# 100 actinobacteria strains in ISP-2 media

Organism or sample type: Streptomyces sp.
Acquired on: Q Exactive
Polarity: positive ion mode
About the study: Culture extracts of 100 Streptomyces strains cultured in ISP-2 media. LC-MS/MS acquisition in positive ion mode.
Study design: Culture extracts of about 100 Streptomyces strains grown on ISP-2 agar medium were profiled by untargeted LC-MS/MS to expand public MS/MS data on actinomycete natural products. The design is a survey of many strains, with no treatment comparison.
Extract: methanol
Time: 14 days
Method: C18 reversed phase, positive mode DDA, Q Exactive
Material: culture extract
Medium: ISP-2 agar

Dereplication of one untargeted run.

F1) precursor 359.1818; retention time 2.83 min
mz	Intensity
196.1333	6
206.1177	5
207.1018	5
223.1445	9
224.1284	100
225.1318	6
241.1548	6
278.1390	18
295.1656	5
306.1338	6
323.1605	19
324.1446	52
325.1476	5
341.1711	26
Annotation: Likely formula C16H26N2O7 ([M+H]+, ion C16H27N2O7+). Estimated probability 0.97.
Annotated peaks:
- 196.1333 C11H18NO2+
- 206.1177 C12H16NO2+
- 207.1018 C12H15O3+
- 223.1445 C12H19N2O2+
- 224.1284 C12H18NO3+
- 241.1548 C12H21N2O3+
- 278.1390 C15H20NO4+ (loss of CH7NO3)
- 295.1656 C15H23N2O4+ (loss of CH2O2 + H2O)
- 306.1338 C16H20NO5+ (loss of 2 H2O + NH3)
- 323.1605 C16H23N2O5+ (loss of 2 H2O)
- 324.1446 C16H22NO6+ (loss of H2O + NH3)
- 341.1711 C16H25N2O6+ (loss of H2O)

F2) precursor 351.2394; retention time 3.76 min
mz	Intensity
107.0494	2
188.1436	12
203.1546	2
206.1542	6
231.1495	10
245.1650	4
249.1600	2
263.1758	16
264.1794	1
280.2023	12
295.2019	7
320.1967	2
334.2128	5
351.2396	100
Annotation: Likely formula C18H30N4O3 ([M+H]+, ion C18H31N4O3+). Estimated probability 0.88.
Annotated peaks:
- 107.0494 C7H7O+
- 188.1436 C13H18N+
- 203.1546 C13H19N2+
- 206.1542 C13H20NO+
- 231.1495 C14H19N2O+
- 245.1650 C15H21N2O+
- 249.1600 C14H21N2O2+
- 263.1758 C15H23N2O2+ (loss of C3H8N2O)
- 280.2023 C15H26N3O2+ (loss of C3H5NO)
- 295.2019 C16H27N2O3+ (loss of C2H4N2)
- 320.1967 C17H26N3O3+ (loss of CH5N)
- 334.2128 C18H28N3O3+ (loss of NH3)
- 351.2396 C18H31N4O3+ precursor

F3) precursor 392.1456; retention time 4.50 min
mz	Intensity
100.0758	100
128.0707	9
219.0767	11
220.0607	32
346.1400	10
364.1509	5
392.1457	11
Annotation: Likely formula C18H21N3O7 ([M+H]+, ion C18H22N3O7+). Estimated probability 0.86.
Annotated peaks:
- 100.0758 C5H10NO+
- 128.0707 C6H10NO2+
- 219.0767 C11H11N2O3+
- 220.0607 C11H10NO4+
- 346.1400 C17H20N3O5+ (loss of CH2O2)
- 364.1509 C17H22N3O6+ (loss of CO)
- 392.1457 C18H22N3O7+ precursor
Ranked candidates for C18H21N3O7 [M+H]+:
- Cc1oc(-c2ccccc2O)nc1C(=O)NC(CCCCN(O)C=O)C(=O)O (in silico), p=13%
- something else, p=87%

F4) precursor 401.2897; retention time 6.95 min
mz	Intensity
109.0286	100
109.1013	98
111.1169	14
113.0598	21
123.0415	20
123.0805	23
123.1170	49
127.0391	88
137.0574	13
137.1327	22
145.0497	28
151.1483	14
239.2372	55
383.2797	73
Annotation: Ion formula C22H41O6+; adduct and structure open. Estimated probability 0.99.
Annotated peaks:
- 109.0286 C6H5O2+
- 109.1013 C8H13+
- 111.1169 C8H15+
- 113.0598 C6H9O2+
- 123.0805 C8H11O+
- 123.1170 C9H15+
- 127.0391 C6H7O3+
- 137.1327 C10H17+
- 145.0497 C6H9O4+
- 151.1483 C11H19+
- 239.2372 C16H31O+
- 383.2797 C22H39O5+ (loss of H2O)

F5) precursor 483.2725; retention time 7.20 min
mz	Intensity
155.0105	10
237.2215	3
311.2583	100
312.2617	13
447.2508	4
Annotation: Likely formula C22H43O9P ([M+H]+, ion C22H44O9P+). Class: Glycerophospholipids. Estimated probability 0.94.
Annotated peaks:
- 155.0105 C3H8O5P+
- 311.2583 C19H35O3+
- 447.2508 C22H40O7P+ (loss of 2 H2O)

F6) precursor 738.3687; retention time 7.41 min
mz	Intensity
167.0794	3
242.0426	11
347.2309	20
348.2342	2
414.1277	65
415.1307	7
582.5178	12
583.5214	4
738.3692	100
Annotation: Likely formula C36H53N5O10 ([M+Na]+, ion C36H53N5NaO10+). Class: Carboxylic acids and derivatives. Estimated probability 0.98.
Annotated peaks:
- 167.0794 C6H12N2NaO2+
- 347.2309 C18H32N2NaO3+
- 738.3692 C36H53N5NaO10+ precursor
Ranked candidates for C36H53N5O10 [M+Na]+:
- amamistatin B, CCCCCCCC(OC(=O)C(CCCCN(O)C=O)NC(=O)c1nc(-c2ccccc2O)oc1C)C(C)(C)C(=O)NC1CCCCN(O)C1=O, p=30%
- CCCCCCCCC(OC(=O)C(CCCCN(O)C=O)NC(=O)c1nc(-c2ccccc2O)oc1C)C(C)C(=O)NC1CCCCN(O)C1=O (in silico), p=3%
- something else, p=67%

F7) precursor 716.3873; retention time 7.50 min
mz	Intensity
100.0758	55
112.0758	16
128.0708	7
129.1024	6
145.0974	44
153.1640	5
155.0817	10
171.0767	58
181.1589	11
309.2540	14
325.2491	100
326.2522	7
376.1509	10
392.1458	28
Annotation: Likely formula C36H53N5O10 ([M+H]+, ion C36H54N5O10+). Class: Carboxylic acids and derivatives. Estimated probability 0.97.
Annotated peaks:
- 100.0758 C5H10NO+
- 112.0758 C6H10NO+
- 128.0708 C6H10NO2+
- 129.1024 C6H13N2O+
- 145.0974 C6H13N2O2+
- 153.1640 C11H21+
- 155.0817 C7H11N2O2+
- 171.0767 C7H11N2O3+
- 181.1589 C12H21O+
- 309.2540 C18H33N2O2+
- 325.2491 C18H33N2O3+
- 376.1509 C18H22N3O6+
- 392.1458 C18H22N3O7+
Ranked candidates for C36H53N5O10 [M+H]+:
- amamistatin B, CCCCCCCC(OC(=O)C(CCCCN(O)C=O)NC(=O)c1nc(-c2ccccc2O)oc1C)C(C)(C)C(=O)NC1CCCCN(O)C1=O, p=30%
- something else, p=70%

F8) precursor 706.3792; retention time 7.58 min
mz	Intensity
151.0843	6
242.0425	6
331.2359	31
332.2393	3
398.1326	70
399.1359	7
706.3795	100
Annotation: Likely formula C36H53N5O8 ([M+Na]+, ion C36H53N5NaO8+). Class: Carboxylic acids and derivatives. Estimated probability 0.96.
Annotated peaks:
- 151.0843 C6H12N2NaO+
- 706.3795 C36H53N5NaO8+ precursor
Ranked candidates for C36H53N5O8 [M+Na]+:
- CCCCCCCC(OC(=O)C(CCCCNC=O)NC(=O)c1nc(-c2ccccc2O)oc1C)C(C)(C)C(=O)NC1CCCCNC1=O (in silico), p=6%
- CCCCCCCC(OC(=O)C(CCCCN(O)C=O)NC(=O)c1nc(-c2ccccc2)oc1C)C(C)(C)C(=O)NC1CCCCNC1=O, p=5%
- something else, p=89%

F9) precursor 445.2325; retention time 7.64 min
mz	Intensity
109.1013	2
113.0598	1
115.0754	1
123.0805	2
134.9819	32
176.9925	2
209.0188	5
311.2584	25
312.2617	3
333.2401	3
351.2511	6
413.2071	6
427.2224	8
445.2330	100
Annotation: Likely formula C20H39O7P ([M+Na]+, ion C20H39NaO7P+). Class: Glycerophospholipids. Estimated probability 0.94.
Annotated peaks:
- 109.1013 C8H13+
- 123.0805 C8H11O+
- 134.9819 CH5NaO4P+
- 176.9925 C3H7NaO5P+
- 209.0188 C4H11NaO6P+
- 311.2584 C19H35O3+
- 333.2401 C19H34NaO3+
- 351.2511 C19H36NaO4+ (loss of CH3O3P)
- 413.2071 C19H35NaO6P+ (loss of CH4O)
- 427.2224 C20H37NaO6P+ (loss of H2O)
- 445.2330 C20H39NaO7P+ precursor
Ranked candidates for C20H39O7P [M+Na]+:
- CCCCCCC=CCCCCCCCC(=O)OCC(O)COP(=O)(O)OC (in silico), p=21%
- something else, p=79%

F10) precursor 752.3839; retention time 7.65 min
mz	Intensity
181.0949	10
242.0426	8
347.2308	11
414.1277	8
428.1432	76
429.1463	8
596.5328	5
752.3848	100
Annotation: Likely formula C37H55N5O10 ([M+Na]+, ion C37H55N5NaO10+). Class: Carboxylic acids and derivatives. Estimated probability 0.98.
Annotated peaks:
- 181.0949 C7H14N2NaO2+
- 752.3848 C37H55N5NaO10+ precursor

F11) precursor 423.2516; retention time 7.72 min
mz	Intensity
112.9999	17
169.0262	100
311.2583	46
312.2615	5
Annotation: Likely formula C20H39O7P ([M+H]+, ion C20H40O7P+). Class: Glycerophospholipids. Estimated probability 0.94.
Annotated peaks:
- 112.9999 CH6O4P+
- 169.0262 C4H10O5P+
- 311.2583 C19H35O3+
Ranked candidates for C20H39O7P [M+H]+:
- CCCCCCC=CCCCCCCCC(=O)OCC(O)COP(=O)(O)OC (in silico), p=18%
- something else, p=82%

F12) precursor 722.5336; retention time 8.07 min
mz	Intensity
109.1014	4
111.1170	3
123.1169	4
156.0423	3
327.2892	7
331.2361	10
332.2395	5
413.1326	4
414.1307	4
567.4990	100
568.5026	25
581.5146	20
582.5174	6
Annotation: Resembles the [M+H]+ spectrum of PC 30:0 (m/z 706.5381); the precursor differs by +O. 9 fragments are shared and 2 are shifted. Formula C38H76NO9P, [M+H]+. The formula is firmer than the structure.
Annotated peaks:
- 109.1014 C8H13+
- 111.1170 C8H15+
- 123.1169 C9H15+
- 156.0423 C3H11NO4P+
- 567.4990 C35H67O5+

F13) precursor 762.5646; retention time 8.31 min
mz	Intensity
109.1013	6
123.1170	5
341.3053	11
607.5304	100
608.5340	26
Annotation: Level 3: related to PC 30:0, with +C3H4O (+56.0262 Da). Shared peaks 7, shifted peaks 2. Formula C41H80NO9P, [M+H]+. Treat the relationship as a lead only.
Annotated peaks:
- 109.1013 C8H13+
- 123.1170 C9H15+
- 607.5304 C38H71O5+
